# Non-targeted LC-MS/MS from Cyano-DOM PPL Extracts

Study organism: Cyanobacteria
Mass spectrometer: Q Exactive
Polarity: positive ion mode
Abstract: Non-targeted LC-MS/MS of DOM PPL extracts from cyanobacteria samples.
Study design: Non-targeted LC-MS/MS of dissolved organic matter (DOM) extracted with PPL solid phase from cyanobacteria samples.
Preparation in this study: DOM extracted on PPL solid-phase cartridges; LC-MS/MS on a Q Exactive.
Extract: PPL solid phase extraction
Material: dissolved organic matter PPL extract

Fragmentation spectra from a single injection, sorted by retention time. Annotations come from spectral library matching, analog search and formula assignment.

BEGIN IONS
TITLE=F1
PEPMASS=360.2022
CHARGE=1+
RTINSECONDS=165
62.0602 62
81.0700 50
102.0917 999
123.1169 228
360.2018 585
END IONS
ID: Likely formula C17H29NO7 ([M+H]+, ion C17H30NO7+). (p = 0.92).
Ranked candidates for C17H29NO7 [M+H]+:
CC1(C)CC(OC(=O)CC(CC(=O)O)C(=O)O)CC(C)(C)N1CCO (in silico) 0.13
none of these 0.87
Assigned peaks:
360.2018 precursor
123.1169 C9H15+
102.0917 C5H12NO+
81.0700 C6H9+
62.0602 C2H8NO+

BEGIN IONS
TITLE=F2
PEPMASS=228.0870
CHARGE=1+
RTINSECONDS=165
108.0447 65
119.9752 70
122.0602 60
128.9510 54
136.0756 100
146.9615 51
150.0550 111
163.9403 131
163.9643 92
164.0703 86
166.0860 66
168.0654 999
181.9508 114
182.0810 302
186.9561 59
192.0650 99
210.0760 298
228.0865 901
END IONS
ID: Likely formula C10H13NO5 ([M+H]+, ion C10H14NO5+). (p = 0.91).
Ranked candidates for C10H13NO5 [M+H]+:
O=C(O)CCc1c[nH]c(CO)c1CC(=O)O 0.07
2-[(3-oxocyclohexen-1-yl)amino]butanedioic acid, O=C(O)CC(NC1=CC(=O)CCC1)C(=O)O 0.04
none of these 0.89
Assigned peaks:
228.0865 precursor
210.0760 C10H12NO4+ loss of H2O
192.0650 C10H10NO3+ loss of 2 H2O
182.0810 C9H12NO3+ loss of CH2O2
168.0654 C8H10NO3+ loss of C2H4O2
166.0860 C9H12NO2+ loss of CH2O3
164.0703 C9H10NO2+ loss of CH2O2 + H2O
150.0550 C8H8NO2+ loss of C2H6O3
136.0756 C8H10NO+ loss of C2H4O4
122.0602 C7H8NO+
108.0447 C6H6NO+

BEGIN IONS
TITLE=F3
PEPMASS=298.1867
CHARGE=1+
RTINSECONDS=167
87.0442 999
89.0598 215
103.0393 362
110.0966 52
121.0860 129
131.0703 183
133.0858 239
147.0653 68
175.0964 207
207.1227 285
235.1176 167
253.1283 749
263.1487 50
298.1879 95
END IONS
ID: Likely formula C12H24O7 ([M+NH4]+, ion C12H28NO7+). Likely class: Carboxylic acids and derivatives. (p = 0.95).
Ranked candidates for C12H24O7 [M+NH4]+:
CCOC(=O)COCCOCCOCCOCCO 0.48
none of these 0.52
Assigned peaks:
298.1879 precursor
263.1487 C12H23O6+ loss of H2O + NH3
253.1283 C10H21O7+ loss of C2H7N
235.1176 C10H19O6+ loss of C2H9NO
207.1227 C9H19O5+ loss of C3H9NO2
147.0653 C6H11O4+
133.0858 C6H13O3+
131.0703 C6H11O3+
121.0860 C5H13O3+
103.0393 C4H7O3+
89.0598 C4H9O2+
87.0442 C4H7O2+

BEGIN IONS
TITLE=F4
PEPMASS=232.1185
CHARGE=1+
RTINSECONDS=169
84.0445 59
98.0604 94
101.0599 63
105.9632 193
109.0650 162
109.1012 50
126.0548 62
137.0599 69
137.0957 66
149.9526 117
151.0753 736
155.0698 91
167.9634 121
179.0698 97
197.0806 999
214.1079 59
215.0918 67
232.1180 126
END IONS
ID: Likely formula C10H14O5 ([M+NH4]+, ion C10H18NO5+). (p = 0.75).
Assigned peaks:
232.1180 precursor
215.0918 C10H15O5+ loss of NH3
214.1079 C10H16NO4+ loss of H2O
197.0806 C10H13O4+ loss of H2O + NH3
179.0698 C10H11O3+ loss of 2 H2O + NH3
155.0698 C8H11O3+ loss of C2H7NO2
151.0753 C9H11O2+ loss of CH7NO3
137.0957 C9H13O+ loss of CH5NO4
137.0599 C8H9O2+ loss of C2H9NO3
109.1012 C8H13+
109.0650 C7H9O+
101.0599 C5H9O2+

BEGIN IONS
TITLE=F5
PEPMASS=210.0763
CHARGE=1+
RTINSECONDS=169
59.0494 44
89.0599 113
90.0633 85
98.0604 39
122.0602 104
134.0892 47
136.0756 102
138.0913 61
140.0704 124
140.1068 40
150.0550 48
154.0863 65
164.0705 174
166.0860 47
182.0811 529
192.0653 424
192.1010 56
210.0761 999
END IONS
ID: Ion formula C10H12NO4+; adduct and structure open. (p = 0.99).
Assigned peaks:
210.0761 precursor
192.0653 C10H10NO3+ loss of H2O
182.0811 C9H12NO3+ loss of CO
166.0860 C9H12NO2+ loss of CO2
164.0705 C9H10NO2+ loss of CH2O2
154.0863 C8H12NO2+ loss of C2O2
150.0550 C8H8NO2+ loss of C2H4O2
140.0704 C7H10NO2+ loss of C3H2O2
138.0913 C8H12NO+ loss of C2O3
136.0756 C8H10NO+ loss of C2H2O3
122.0602 C7H8NO+ loss of C3H4O3
98.0604 C5H8NO+
89.0599 C4H9O2+
59.0494 C3H7O+

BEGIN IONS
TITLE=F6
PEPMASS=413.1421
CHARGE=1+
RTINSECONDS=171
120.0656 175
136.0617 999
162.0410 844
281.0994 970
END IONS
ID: C15H20N6O8, seen as [M+H]+. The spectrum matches N6-Threonylcarbamoyladenosine, CC(O)C(NC(=O)Nc1ncnc2c1ncn2C1OC(CO)C(O)C1O)C(=O)O (MSI level 2). (Purine nucleosides).
Assigned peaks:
281.0994 C10H13N6O4+
162.0410 C6H4N5O+
136.0617 C5H6N5+ protonated adenine
120.0656 C4H10NO3+

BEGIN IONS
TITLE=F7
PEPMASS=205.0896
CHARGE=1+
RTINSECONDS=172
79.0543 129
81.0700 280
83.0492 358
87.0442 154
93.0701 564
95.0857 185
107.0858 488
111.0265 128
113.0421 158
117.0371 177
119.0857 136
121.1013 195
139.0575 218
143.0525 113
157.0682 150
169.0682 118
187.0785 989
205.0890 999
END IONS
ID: Ion formula C9H17O3S+; adduct and structure open. (p = 0.99).
Assigned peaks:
205.0890 precursor
187.0785 C9H15O2S+ loss of H2O
169.0682 C9H13OS+ loss of 2 H2O
157.0682 C8H13OS+ loss of CH4O2
143.0525 C7H11OS+ loss of C2H6O2
139.0575 C8H11S+ loss of CH6O3
121.1013 C9H13+ loss of H4O3S
119.0857 C9H11+ loss of H6O3S
117.0371 C5H9OS+ loss of C4H8O2
113.0421 C6H9S+ loss of C3H8O3
111.0265 C6H7S+ loss of C3H10O3
107.0858 C8H11+ loss of CH6O3S
95.0857 C7H11+
93.0701 C7H9+
87.0442 C4H7O2+
83.0492 C5H7O+
81.0700 C6H9+
79.0543 C6H7+

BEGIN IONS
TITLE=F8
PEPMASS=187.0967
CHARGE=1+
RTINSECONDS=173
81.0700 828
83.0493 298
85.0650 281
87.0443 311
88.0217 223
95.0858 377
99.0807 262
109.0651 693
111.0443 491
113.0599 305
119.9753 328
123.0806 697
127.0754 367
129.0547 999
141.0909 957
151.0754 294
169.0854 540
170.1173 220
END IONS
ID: Ion formula C9H15O4+; adduct and structure open. (p = 1.00).
Assigned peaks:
169.0854 C9H13O3+ loss of H2O
151.0754 C9H11O2+ loss of 2 H2O
141.0909 C8H13O2+ loss of CH2O2
129.0547 C6H9O3+ loss of C3H6O
127.0754 C7H11O2+ loss of C2H4O2
123.0806 C8H11O+ loss of CH2O2 + H2O
113.0599 C6H9O2+ loss of C3H6O2
111.0443 C6H7O2+ loss of C3H8O2
109.0651 C7H9O+ loss of C2H6O3
99.0807 C6H11O+ loss of C3H4O3
95.0858 C7H11+ loss of C2H4O4
87.0443 C4H7O2+
85.0650 C5H9O+
83.0493 C5H7O+
81.0700 C6H9+
